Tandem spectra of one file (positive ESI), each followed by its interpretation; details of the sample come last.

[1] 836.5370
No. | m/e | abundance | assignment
1 | 651.531 | 4312 | 
2 | 341.303 | 869 | C21H41O3+
3 | 207.997 | 682 | 
4 | 186.077 | 795 | 
5 | 185.076 | 1261 | 
6 | 184.072 | 10000 | 
7 | 119.085 | 445 | C9H11+
8 | 105.069 | 468 | C8H9+
9 | 95.085 | 557 | C7H11+
10 | 91.054 | 492 | C7H7+
-> Lipid: PS 40:6 (C46H78NO10P, [M+H]+). RT 2909 s.

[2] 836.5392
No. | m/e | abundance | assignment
1 | 748.489 | 1216 | C42H71NO8P+
2 | 651.531 | 10000 | 
3 | 341.304 | 1921 | C21H41O3+
4 | 207.997 | 4138 | 
5 | 184.072 | 4817 | 
6 | 145.100 | 740 | C11H13+
7 | 133.101 | 776 | C10H13+
8 | 131.085 | 1113 | C10H11+
9 | 121.101 | 659 | C9H13+
10 | 120.966 | 963 | 
11 | 119.085 | 717 | C9H11+
12 | 117.069 | 892 | C9H9+
13 | 109.101 | 751 | C8H13+
14 | 105.069 | 885 | C8H9+
15 | 97.101 | 729 | C7H13+
16 | 95.085 | 1521 | C7H11+
17 | 93.069 | 825 | C7H9+
18 | 91.054 | 1110 | C7H7+
-> [M+H]+ of PS 40:6, C46H78NO10P (rule-based lipid annotation). RT 2438 s.

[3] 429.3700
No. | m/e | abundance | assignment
1 | 429.371 | 6758 | C29H49O2+ (precursor)
2 | 411.360 | 471 | C29H47O+
3 | 401.340 | 615 | C27H45O2+
4 | 359.027 | 2361 | 
5 | 341.016 | 1570 | 
6 | 303.230 | 466 | C20H31O2+
7 | 289.215 | 469 | C19H29O2+
8 | 233.152 | 616 | C15H21O2+
9 | 219.137 | 1056 | C14H19O2+
10 | 205.121 | 1304 | C13H17O2+
11 | 191.106 | 917 | C12H15O2+
12 | 177.090 | 712 | C11H13O2+
13 | 175.111 | 561 | C12H15O+
14 | 165.090 | 10000 | C10H13O2+
15 | 163.111 | 1968 | C11H15O+
16 | 149.095 | 606 | C10H13O+
17 | 149.044 | 762 | 
-> The ion is C29H49O2+. Class: Prenol lipids. RT 2375 s.

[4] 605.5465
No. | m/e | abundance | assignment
1 | 605.547 | 10000 | C39H73O4+ (precursor)
2 | 267.267 | 837 | C18H35O+
3 | 265.251 | 1846 | C18H33O+
4 | 247.241 | 856 | C18H31+
5 | 184.072 | 404 | 
6 | 165.163 | 402 | C12H21+
7 | 163.147 | 454 | C12H19+
8 | 151.147 | 495 | C11H19+
9 | 149.132 | 876 | C11H17+
10 | 137.132 | 794 | C10H17+
11 | 135.116 | 1641 | C10H15+
12 | 123.116 | 1697 | C9H15+
13 | 121.101 | 1672 | C9H13+
14 | 111.116 | 1427 | C8H15+
15 | 109.101 | 3604 | C8H13+
16 | 107.085 | 534 | C8H11+
17 | 97.101 | 2610 | C7H13+
18 | 95.085 | 4829 | C7H11+
-> C39H73O4+; most likely C39H74O5 as [M+H-H2O]+. No structure assigned. Class: Glycerolipids. RT 2973 s.

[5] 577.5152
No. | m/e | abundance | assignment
1 | 577.515 | 10000 | C37H69O4+ (precursor)
2 | 265.251 | 2084 | C18H33O+
3 | 247.240 | 823 | C18H31+
4 | 239.236 | 1354 | C16H31O+
5 | 165.163 | 461 | C12H21+
6 | 163.147 | 401 | C12H19+
7 | 151.147 | 533 | C11H19+
8 | 149.132 | 842 | C11H17+
9 | 137.132 | 843 | C10H17+
10 | 135.116 | 2085 | C10H15+
11 | 123.116 | 1819 | C9H15+
12 | 121.101 | 1836 | C9H13+
13 | 111.116 | 1048 | C8H15+
14 | 109.101 | 3674 | C8H13+
15 | 107.085 | 525 | C8H11+
16 | 97.101 | 2235 | C7H13+
17 | 95.085 | 5288 | C7H11+
18 | 93.070 | 622 | C7H9+
-> The ion is C37H69O4+. Class: Glycerolipids. RT 2644 s.

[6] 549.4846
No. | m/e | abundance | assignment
1 | 549.484 | 10000 | C35H65O4+ (precursor)
2 | 313.272 | 718 | C19H37O3+
3 | 239.235 | 1609 | C16H31O+
4 | 237.220 | 2035 | C16H29O+
5 | 219.209 | 2054 | C16H27+
6 | 149.132 | 1554 | C11H17+
7 | 139.111 | 1024 | C9H15O+
8 | 137.132 | 1936 | C10H17+
9 | 135.116 | 3877 | C10H15+
10 | 125.095 | 839 | C8H13O+
11 | 123.116 | 3008 | C9H15+
12 | 121.101 | 4426 | C9H13+
13 | 111.116 | 815 | C8H15+
14 | 109.101 | 4683 | C8H13+
15 | 107.085 | 786 | C8H11+
16 | 97.101 | 2893 | C7H13+
17 | 95.085 | 7026 | C7H11+
18 | 93.069 | 1092 | C7H9+
-> The ion is C35H65O4+. Class: Glycerolipids. RT 2317 s.

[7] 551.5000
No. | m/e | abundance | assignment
1 | 551.500 | 10000 | C35H67O4+ (precursor)
2 | 239.236 | 1965 | C16H31O+
3 | 221.225 | 348 | C16H29+
4 | 165.163 | 198 | C12H21+
5 | 151.147 | 283 | C11H19+
6 | 137.132 | 514 | C10H17+
7 | 125.132 | 191 | C9H17+
8 | 123.116 | 973 | C9H15+
9 | 111.116 | 275 | C8H15+
10 | 109.101 | 1671 | C8H13+
11 | 97.101 | 784 | C7H13+
12 | 95.085 | 2198 | C7H11+
-> The ion is C35H67O4+. Class: Glycerolipids. RT 2542 s.

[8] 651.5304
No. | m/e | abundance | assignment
1 | 651.532 | 10000 | C43H71O4+ (precursor)
2 | 341.304 | 1927 | C21H41O3+
3 | 159.116 | 1842 | C12H15+
4 | 145.101 | 3293 | C11H13+
5 | 143.085 | 2212 | C11H11+
6 | 133.101 | 2598 | C10H13+
7 | 131.085 | 5620 | C10H11+
8 | 129.069 | 2058 | C10H9+
9 | 123.116 | 2303 | C9H15+
10 | 119.085 | 4204 | C9H11+
11 | 117.069 | 4163 | C9H9+
12 | 109.101 | 4702 | C8H13+
13 | 107.085 | 2300 | C8H11+
14 | 105.069 | 4067 | C8H9+
15 | 97.101 | 2524 | C7H13+
16 | 95.085 | 7383 | C7H11+
17 | 93.070 | 4167 | C7H9+
18 | 91.054 | 5879 | C7H7+
-> C43H71O4+; most likely C43H72O5 as [M+H-H2O]+. No structure assigned. Class: Glycerolipids. RT 2531 s.

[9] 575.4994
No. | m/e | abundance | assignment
1 | 575.501 | 10000 | C37H67O4+ (precursor)
2 | 263.236 | 1886 | C18H31O+
3 | 239.235 | 1282 | C16H31O+
4 | 175.147 | 867 | C13H19+
5 | 161.132 | 762 | C12H17+
6 | 151.147 | 605 | C11H19+
7 | 149.132 | 701 | C11H17+
8 | 147.116 | 776 | C11H15+
9 | 137.132 | 1389 | C10H17+
10 | 135.116 | 1278 | C10H15+
11 | 133.100 | 977 | C10H13+
12 | 123.116 | 3352 | C9H15+
13 | 121.101 | 1576 | C9H13+
14 | 109.101 | 4507 | C8H13+
15 | 107.085 | 1065 | C8H11+
16 | 97.101 | 1670 | C7H13+
17 | 95.085 | 7388 | C7H11+
18 | 93.070 | 1250 | C7H9+
-> The ion is C37H67O4+. Class: Glycerolipids. RT 2396 s.

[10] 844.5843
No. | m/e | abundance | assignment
1 | 811.776 | 403 | 
2 | 676.426 | 429 | 
3 | 471.181 | 477 | 
4 | 411.847 | 418 | 
5 | 408.212 | 653 | C18H35NO7P+
6 | 350.378 | 461 | C24H48N+
7 | 264.269 | 608 | C18H34N+
8 | 219.174 | 1676 | C15H23O+
9 | 184.072 | 10000 | C5H15NO4P+
10 | 122.081 | 3347 | C4H12NO3+
11 | 104.070 | 607 | C4H10NO2+
-> Formula only (level 4): ion C49H83NO8P+; adduct uncertain. RT 2569 s.

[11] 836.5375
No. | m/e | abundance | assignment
1 | 651.531 | 10000 | 
2 | 577.515 | 536 | C37H69O4+
3 | 385.271 | 605 | 
4 | 341.303 | 2200 | C21H41O3+
5 | 267.267 | 533 | C18H35O+
6 | 184.072 | 5840 | 
7 | 145.101 | 770 | C11H13+
8 | 133.100 | 617 | C10H13+
9 | 131.085 | 1042 | C10H11+
10 | 123.116 | 620 | C9H15+
11 | 119.085 | 997 | C9H11+
12 | 117.069 | 740 | C9H9+
13 | 109.101 | 1032 | C8H13+
14 | 107.085 | 581 | C8H11+
15 | 105.069 | 802 | C8H9+
16 | 95.085 | 1564 | C7H11+
17 | 93.069 | 877 | C7H9+
18 | 91.054 | 1104 | C7H7+
-> phosphatidylserine; PS 40:6; C46H78NO10P; [M+H]+. RT 2653 s.

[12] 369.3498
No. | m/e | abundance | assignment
1 | 369.350 | 10000 | C27H45+ (precursor)
2 | 287.272 | 502 | C21H35+
3 | 259.241 | 681 | C19H31+
4 | 257.225 | 532 | C19H29+
5 | 243.210 | 787 | C18H27+
6 | 233.225 | 485 | C17H29+
7 | 215.179 | 651 | C16H23+
8 | 203.178 | 512 | C15H23+
9 | 189.163 | 623 | C14H21+
10 | 175.147 | 839 | C13H19+
11 | 161.132 | 1755 | C12H17+
12 | 149.132 | 696 | C11H17+
13 | 147.116 | 1661 | C11H15+
14 | 135.116 | 1415 | C10H15+
15 | 123.116 | 478 | C9H15+
16 | 121.101 | 455 | C9H13+
17 | 109.101 | 878 | C8H13+
18 | 95.085 | 665 | C7H11+
-> The ion is C27H45+. Class: Steroids and steroid derivatives. RT 2814 s.

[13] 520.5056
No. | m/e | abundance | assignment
1 | 520.505 | 856 | C34H66NO2+ (precursor)
2 | 502.495 | 10000 | C34H64NO+
3 | 280.262 | 8726 | C18H34NO+
4 | 264.267 | 5483 | C18H34N+
5 | 256.262 | 849 | C16H34NO+
6 | 184.072 | 1481 | 
7 | 149.131 | 586 | C11H17+
8 | 135.116 | 1519 | C10H15+
9 | 121.101 | 2145 | C9H13+
10 | 111.116 | 537 | C8H15+
11 | 109.101 | 1030 | C8H13+
12 | 107.085 | 1052 | C8H11+
13 | 97.101 | 1267 | C7H13+
14 | 95.085 | 1595 | C7H11+
15 | 93.069 | 1139 | C7H9+
-> Level 3: Cer 18:1;O2/16:0 | C34H67NO3 | [M+H-H2O]+. RT 2863 s.

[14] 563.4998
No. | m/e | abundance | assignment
1 | 563.500 | 10000 | C36H67O4+ (precursor)
2 | 251.235 | 1766 | C17H31O+
3 | 239.235 | 1064 | C16H31O+
4 | 233.225 | 984 | C17H29+
5 | 163.147 | 430 | C12H19+
6 | 153.127 | 340 | C10H17O+
7 | 151.147 | 732 | C11H19+
8 | 149.132 | 1198 | C11H17+
9 | 137.132 | 1064 | C10H17+
10 | 135.116 | 2085 | C10H15+
11 | 123.116 | 1733 | C9H15+
12 | 121.101 | 2218 | C9H13+
13 | 111.116 | 1230 | C8H15+
14 | 109.101 | 3491 | C8H13+
15 | 107.085 | 581 | C8H11+
16 | 97.101 | 2114 | C7H13+
17 | 95.085 | 5288 | C7H11+
18 | 93.069 | 666 | C7H9+
-> The ion is C36H67O4+. Class: Glycerolipids. RT 2419 s.

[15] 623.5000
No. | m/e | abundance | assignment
1 | 623.499 | 10000 | C41H67O4+ (precursor)
2 | 313.272 | 852 | C19H37O3+
3 | 239.236 | 1149 | C16H31O+
4 | 159.116 | 745 | C12H15+
5 | 145.100 | 1174 | C11H13+
6 | 133.100 | 1078 | C10H13+
7 | 131.085 | 1733 | C10H11+
8 | 129.069 | 681 | C10H9+
9 | 123.116 | 1018 | C9H15+
10 | 121.100 | 721 | C9H13+
11 | 119.085 | 1462 | C9H11+
12 | 117.069 | 1581 | C9H9+
13 | 109.101 | 1729 | C8H13+
14 | 107.085 | 831 | C8H11+
15 | 105.069 | 1320 | C8H9+
16 | 95.085 | 2710 | C7H11+
17 | 93.069 | 1610 | C7H9+
18 | 91.054 | 1880 | C7H7+
-> C41H67O4+; most likely C41H68O5 as [M+H-H2O]+. No structure assigned. Class: Glycerolipids. RT 2282 s.

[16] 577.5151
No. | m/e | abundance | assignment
1 | 577.518 | 883 | C37H69O4+ (precursor)
2 | 265.251 | 758 | C18H33O+
3 | 247.240 | 674 | C18H31+
4 | 163.147 | 441 | C12H19+
5 | 151.147 | 519 | C11H19+
6 | 149.132 | 1141 | C11H17+
7 | 137.132 | 893 | C10H17+
8 | 135.116 | 3621 | C10H15+
9 | 123.116 | 2328 | C9H15+
10 | 121.101 | 3787 | C9H13+
11 | 111.116 | 1486 | C8H15+
12 | 109.101 | 6187 | C8H13+
13 | 107.085 | 1610 | C8H11+
14 | 97.101 | 3599 | C7H13+
15 | 95.085 | 10000 | C7H11+
16 | 93.069 | 1875 | C7H9+
-> The ion is C37H69O4+. Class: Glycerolipids. RT 2711 s.

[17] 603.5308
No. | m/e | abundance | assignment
1 | 603.531 | 10000 | C39H71O4+ (precursor)
2 | 265.251 | 1932 | C18H33O+
3 | 263.235 | 623 | C18H31O+
4 | 247.240 | 734 | C18H31+
5 | 163.147 | 562 | C12H19+
6 | 153.127 | 556 | C10H17O+
7 | 151.147 | 608 | C11H19+
8 | 149.132 | 1228 | C11H17+
9 | 137.132 | 1082 | C10H17+
10 | 135.116 | 2507 | C10H15+
11 | 123.116 | 2167 | C9H15+
12 | 121.101 | 2534 | C9H13+
13 | 111.116 | 1298 | C8H15+
14 | 109.101 | 4480 | C8H13+
15 | 107.085 | 1150 | C8H11+
16 | 97.101 | 2477 | C7H13+
17 | 95.085 | 6187 | C7H11+
18 | 93.069 | 1187 | C7H9+
-> C39H71O4+; most likely C39H72O5 as [M+H-H2O]+. No structure assigned. Class: Glycerolipids. RT 2746 s.

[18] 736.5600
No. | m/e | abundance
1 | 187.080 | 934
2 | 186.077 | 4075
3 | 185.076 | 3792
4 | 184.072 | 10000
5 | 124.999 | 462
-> Not annotated. RT 2927 s.

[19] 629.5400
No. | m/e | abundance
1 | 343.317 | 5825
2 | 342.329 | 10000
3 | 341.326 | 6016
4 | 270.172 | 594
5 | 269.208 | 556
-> No confident match or formula. RT 2625 s.

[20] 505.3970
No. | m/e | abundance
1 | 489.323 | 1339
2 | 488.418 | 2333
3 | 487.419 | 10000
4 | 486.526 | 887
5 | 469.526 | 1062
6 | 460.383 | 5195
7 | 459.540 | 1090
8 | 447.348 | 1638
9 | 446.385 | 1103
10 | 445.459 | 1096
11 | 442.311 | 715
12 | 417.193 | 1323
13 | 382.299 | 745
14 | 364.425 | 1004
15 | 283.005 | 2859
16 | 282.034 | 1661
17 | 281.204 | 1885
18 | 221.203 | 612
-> No confident match or formula. RT 2809 s.

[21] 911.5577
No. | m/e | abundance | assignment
1 | 826.499 | 986 | 
2 | 669.538 | 1434 | 
3 | 651.530 | 6221 | 
4 | 643.469 | 928 | C36H68O7P+
5 | 607.485 | 670 | C37H68O4P+
6 | 395.311 | 1151 | 
7 | 385.269 | 965 | C18H42O6P+
8 | 367.261 | 9136 | C25H35O2+
9 | 341.303 | 10000 | C21H41O3+
10 | 311.236 | 5732 | C22H31O+
11 | 293.225 | 2429 | C22H29+
12 | 284.021 | 1064 | 
13 | 283.241 | 1146 | C21H31+
14 | 283.018 | 3384 | 
15 | 269.224 | 1422 | C20H29+
16 | 213.164 | 1598 | C16H21+
17 | 184.074 | 1104 | 
18 | 95.085 | 845 | C7H11+
-> C49H84O13P+; most likely C49H83O13P as [M+H]+. No structure assigned. Class: Glycerophospholipids. RT 2545 s.

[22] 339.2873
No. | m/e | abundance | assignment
1 | 339.288 | 10000 | C21H39O3+ (precursor)
2 | 265.251 | 773 | C18H33O+
3 | 247.240 | 576 | C18H31+
4 | 163.147 | 854 | C12H19+
5 | 153.126 | 609 | C10H17O+
6 | 149.132 | 1831 | C11H17+
7 | 135.116 | 3464 | C10H15+
8 | 125.096 | 557 | C8H13O+
9 | 123.116 | 1387 | C9H15+
10 | 121.101 | 4236 | C9H13+
11 | 111.116 | 1689 | C8H15+
12 | 111.080 | 817 | C7H11O+
13 | 109.101 | 3672 | C8H13+
14 | 107.085 | 1681 | C8H11+
15 | 97.101 | 3540 | C7H13+
16 | 97.064 | 829 | C6H9O+
17 | 95.085 | 5298 | C7H11+
18 | 93.069 | 1992 | C7H9+
-> The ion is C21H39O3+. RT 2421 s.

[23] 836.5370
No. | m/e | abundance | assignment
1 | 651.531 | 10000 | 
2 | 385.272 | 598 | 
3 | 341.303 | 2052 | C21H41O3+
4 | 267.266 | 536 | C18H35O+
5 | 184.072 | 2844 | 
6 | 145.101 | 744 | C11H13+
7 | 133.101 | 527 | C10H13+
8 | 131.085 | 1042 | C10H11+
9 | 123.116 | 476 | C9H15+
10 | 121.101 | 507 | C9H13+
11 | 119.085 | 887 | C9H11+
12 | 117.069 | 691 | C9H9+
13 | 109.101 | 793 | C8H13+
14 | 105.069 | 683 | C8H9+
15 | 97.101 | 540 | C7H13+
16 | 95.085 | 1510 | C7H11+
17 | 93.070 | 646 | C7H9+
18 | 91.054 | 961 | C7H7+
-> Lipid: PS 40:6 (C46H78NO10P, [M+H]+). RT 2713 s.

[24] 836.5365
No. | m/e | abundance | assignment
1 | 748.487 | 933 | C42H71NO8P+
2 | 651.531 | 10000 | 
3 | 341.303 | 2122 | C21H41O3+
4 | 207.997 | 2939 | 
5 | 184.072 | 6719 | 
6 | 159.116 | 603 | C12H15+
7 | 145.100 | 543 | C11H13+
8 | 133.101 | 635 | C10H13+
9 | 131.085 | 977 | C10H11+
10 | 121.101 | 568 | C9H13+
11 | 119.085 | 809 | C9H11+
12 | 117.069 | 823 | C9H9+
13 | 109.101 | 1016 | C8H13+
14 | 105.070 | 729 | C8H9+
15 | 97.100 | 601 | C7H13+
16 | 95.085 | 1248 | C7H11+
17 | 93.069 | 784 | C7H9+
18 | 91.054 | 1042 | C7H7+
-> Fragments are those of a phosphatidylserine. Mass fits PS 40:6, C46H78NO10P, as [M+H]+. RT 2376 s.

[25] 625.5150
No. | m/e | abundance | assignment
1 | 625.515 | 7544 | C41H69O4+ (precursor)
2 | 339.288 | 10000 | C21H39O3+
3 | 203.178 | 2255 | C15H23+
4 | 145.100 | 1768 | C11H13+
5 | 135.116 | 2881 | C10H15+
6 | 133.100 | 3315 | C10H13+
7 | 131.085 | 3127 | C10H11+
8 | 123.116 | 1896 | C9H15+
9 | 121.101 | 3562 | C9H13+
10 | 119.085 | 4644 | C9H11+
11 | 117.069 | 2605 | C9H9+
12 | 109.101 | 4705 | C8H13+
13 | 107.085 | 2428 | C8H11+
14 | 105.069 | 3250 | C8H9+
15 | 97.101 | 2478 | C7H13+
16 | 95.085 | 7437 | C7H11+
17 | 93.070 | 3286 | C7H9+
18 | 91.054 | 4783 | C7H7+
-> C41H69O4+; most likely C41H70O5 as [M+H-H2O]+. No structure assigned. Class: Glycerolipids. RT 2387 s.

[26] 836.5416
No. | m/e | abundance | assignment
1 | 651.531 | 5293 | 
2 | 341.303 | 1235 | C21H41O3+
3 | 207.997 | 618 | 
4 | 185.076 | 612 | 
5 | 184.072 | 10000 | 
6 | 145.100 | 425 | C11H13+
7 | 131.085 | 595 | C10H11+
8 | 119.085 | 584 | C9H11+
9 | 117.069 | 418 | C9H9+
10 | 109.101 | 518 | C8H13+
11 | 105.069 | 447 | C8H9+
12 | 95.085 | 820 | C7H11+
13 | 93.070 | 476 | C7H9+
14 | 91.054 | 538 | C7H7+
-> [M+H]+ of PS 40:6, C46H78NO10P (rule-based lipid annotation). RT 2844 s.

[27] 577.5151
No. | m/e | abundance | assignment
1 | 577.515 | 10000 | C37H69O4+ (precursor)
2 | 265.251 | 2280 | C18H33O+
3 | 247.241 | 797 | C18H31+
4 | 239.236 | 1337 | C16H31O+
5 | 165.163 | 536 | C12H21+
6 | 163.147 | 499 | C12H19+
7 | 151.147 | 722 | C11H19+
8 | 149.132 | 1581 | C11H17+
9 | 137.132 | 869 | C10H17+
10 | 135.116 | 3054 | C10H15+
11 | 123.116 | 2465 | C9H15+
12 | 121.101 | 3247 | C9H13+
13 | 111.116 | 1555 | C8H15+
14 | 109.101 | 5615 | C8H13+
15 | 107.085 | 903 | C8H11+
16 | 97.101 | 3252 | C7H13+
17 | 95.085 | 7241 | C7H11+
18 | 93.069 | 948 | C7H9+
-> The ion is C37H69O4+. Class: Glycerolipids. RT 2584 s.

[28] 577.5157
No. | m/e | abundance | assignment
1 | 577.515 | 10000 | C37H69O4+ (precursor)
2 | 265.251 | 1779 | C18H33O+
3 | 247.240 | 869 | C18H31+
4 | 239.236 | 1015 | C16H31O+
5 | 165.163 | 432 | C12H21+
6 | 163.147 | 385 | C12H19+
7 | 151.147 | 570 | C11H19+
8 | 149.132 | 931 | C11H17+
9 | 137.132 | 809 | C10H17+
10 | 135.116 | 2006 | C10H15+
11 | 123.116 | 1848 | C9H15+
12 | 121.101 | 2015 | C9H13+
13 | 111.116 | 1058 | C8H15+
14 | 109.101 | 3340 | C8H13+
15 | 107.085 | 615 | C8H11+
16 | 97.101 | 2125 | C7H13+
17 | 95.085 | 4639 | C7H11+
18 | 93.069 | 529 | C7H9+
-> The ion is C37H69O4+. Class: Glycerolipids. RT 2780 s.

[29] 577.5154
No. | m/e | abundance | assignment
1 | 577.516 | 10000 | C37H69O4+ (precursor)
2 | 265.251 | 2244 | C18H33O+
3 | 247.240 | 958 | C18H31+
4 | 239.236 | 1498 | C16H31O+
5 | 165.163 | 579 | C12H21+
6 | 163.147 | 520 | C12H19+
7 | 151.147 | 750 | C11H19+
8 | 149.132 | 1131 | C11H17+
9 | 137.132 | 1026 | C10H17+
10 | 135.116 | 2346 | C10H15+
11 | 123.116 | 2062 | C9H15+
12 | 121.101 | 2522 | C9H13+
13 | 111.116 | 1362 | C8H15+
14 | 109.101 | 4387 | C8H13+
15 | 107.085 | 682 | C8H11+
16 | 97.101 | 2563 | C7H13+
17 | 95.085 | 6357 | C7H11+
18 | 93.070 | 663 | C7H9+
-> The ion is C37H69O4+. Class: Glycerolipids. RT 2521 s.

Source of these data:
Sample origin: Mus musculus
Mass spectrometer: LTQ Orbitrap Velos
Time: 4 days
Material: lung
Method: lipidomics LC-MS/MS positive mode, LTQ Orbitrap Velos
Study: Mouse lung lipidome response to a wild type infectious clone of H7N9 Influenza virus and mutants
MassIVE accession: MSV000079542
